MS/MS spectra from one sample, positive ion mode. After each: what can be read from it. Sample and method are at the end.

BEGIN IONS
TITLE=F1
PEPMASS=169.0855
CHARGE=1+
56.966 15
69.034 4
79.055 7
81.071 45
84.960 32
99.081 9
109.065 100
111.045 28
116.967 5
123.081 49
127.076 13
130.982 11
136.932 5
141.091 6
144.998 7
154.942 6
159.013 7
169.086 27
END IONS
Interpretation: Likely formula C9H12O3 ([M+H]+, ion C9H13O3+). Confidence 0.90.
Candidates for C9H12O3 [M+H]+, with the chance of each: 3-methyl-2-(3-oxobutyl)-2H-furan-5-one, CC(=O)CCC1OC(=O)C=C1C 0.18; 3,5-dimethyl-5-(2-oxopropyl)furan-2-one, CC(=O)CC1(C)C=C(C)C(=O)O1 0.14; CC(=O)CCC1=C(C)COC1=O (in silico) 0.07; CC(=O)CC1OC(=O)C(C)=C1C (in silico) 0.03; other 0.58
Assigned peaks: 69.034 C4H5O+; 79.055 C6H7+ (C3H6O3 lost); 81.071 C6H9+ (C3H4O3 lost); 99.081 C6H11O+ (C3H2O2 lost); 109.065 C7H9O+ (C2H4O2 lost); 111.045 C6H7O2+ (C3H6O lost); 123.081 C8H11O+ (CH2O2 lost); 127.076 C7H11O2+ (C2H2O lost); 141.091 C8H13O2+ (CO lost); 169.086 precursor

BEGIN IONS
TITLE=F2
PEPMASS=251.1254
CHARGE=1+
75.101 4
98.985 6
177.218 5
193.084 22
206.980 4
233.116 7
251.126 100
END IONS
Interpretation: Ion formula C12H20NaO4+; adduct and structure open. Confidence 0.90.
Assigned peaks: 193.084 C9H14NaO3+ (C3H6O lost); 233.116 C12H18NaO3+ (H2O lost); 251.126 precursor

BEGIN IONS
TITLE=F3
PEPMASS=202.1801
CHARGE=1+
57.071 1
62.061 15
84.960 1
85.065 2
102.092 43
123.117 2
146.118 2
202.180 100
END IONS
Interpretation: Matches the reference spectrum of 4-Hydroxy-1-(2-hydroxyethyl)-2,2,6,6-tetramethylpiperidine. Formula C11H23NO2, ion [M+H]+, structure CC1(C)CC(O)CC(C)(C)N1CCO. Isomers are not excluded. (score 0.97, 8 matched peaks).
Assigned peaks: 62.061 C2H8NO+; 85.065 C5H9O+; 102.092 C5H12NO+; 123.117 C9H15+ (C2H9NO2 lost); 146.118 C7H16NO2+ (C4H8 lost); 202.180 precursor

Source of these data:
Mass spectrometer: Q Exactive
Preparation in this study: Commercial chemical standards in 96-well plate, positive-mode ESI, Q Exactive Orbitrap LC-MS/MS.
Method: positive ESI, Q Exactive Orbitrap
Material: ASCORBATE
Run type: standard
Study: MSMS-Chooser - GNPS00005
